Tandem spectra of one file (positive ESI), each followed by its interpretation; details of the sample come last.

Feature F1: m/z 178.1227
- 58.0656 <19> C3H8N+
- 91.0543 <11> C7H7+
- 105.0702 <2> C8H9+
- 119.0492 <46> C8H7O+
- 119.0854 <2> C9H11+
- 120.0525 <4>
- 133.1010 <3>
- 178.1226 <100> C11H16NO+ precursor
Annotation?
The ion is C11H16NO+. Retention 119 s.
Ranked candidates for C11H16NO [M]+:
  (2-formylphenyl)methyl-trimethylazanium, C[N+](C)(C)Cc1ccccc1C=O (0.16)
  trimethyl(phenacyl)azanium, C[N+](C)(C)CC(=O)c1ccccc1 (0.09)
  (3-formylphenyl)methyl-trimethylazanium, C[N+](C)(C)Cc1cccc(C=O)c1 (0.06)
  not listed (0.69)

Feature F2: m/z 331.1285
- 70.0654 <42> C4H8N+
- 72.0811 <100> C4H10N+
- 84.0809 <63> C5H10N+
- 86.0965 <83> C5H12N+
- 95.0492 <16> C6H7O+
- 110.0713 <18>
- 116.0707 <19> C5H10NO2+
- 120.0808 <44> C8H10N+
- 123.0441 <15> C7H7O2+
- 128.0708 <11> C6H10NO2+
- 129.1024 <11> C6H13N2O+
- 130.0863 <11> C6H12NO2+
- 149.0598 <47> C9H9O2+
- 171.1492 <34>
- 182.0930 <15> C10H14O3+•
- 185.1641 <23>
- 257.1851 <17>
- 269.1852 <12>
- 285.1242 <15> C16H17N2O3+
- 295.1082 <29> C17H15N2O3+
- 313.1169 <49> C17H17N2O4+
- 331.1276 <61> C17H19N2O5+ precursor
Best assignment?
Formula only (level 4): ion C17H19N2O5+; adduct uncertain. Retention 122 s.

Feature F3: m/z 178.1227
- 58.0656 <20> C3H8N+
- 91.0542 <12> C7H7+
- 119.0492 <45> C8H7O+
- 119.0856 <2> C9H11+
- 120.0525 <4>
- 133.1009 <2>
- 178.1226 <100> C11H16NO+ precursor
What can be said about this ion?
The ion is C11H16NO+. Retention 130 s.
Ranked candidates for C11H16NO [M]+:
  (2-formylphenyl)methyl-trimethylazanium, C[N+](C)(C)Cc1ccccc1C=O (0.16)
  trimethyl(phenacyl)azanium, C[N+](C)(C)CC(=O)c1ccccc1 (0.09)
  (3-formylphenyl)methyl-trimethylazanium, C[N+](C)(C)Cc1cccc(C=O)c1 (0.06)
  not listed (0.69)

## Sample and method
Sample origin: Mus musculus
Acquired on: Q Exactive
Preparation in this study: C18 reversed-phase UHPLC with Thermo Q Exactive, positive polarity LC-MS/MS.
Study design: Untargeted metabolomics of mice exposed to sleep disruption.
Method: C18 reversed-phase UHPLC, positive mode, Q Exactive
Strain: C57BL/6N
Treatment: sleep disruption (group not specified)
Study: ONR MouseStudy
MassIVE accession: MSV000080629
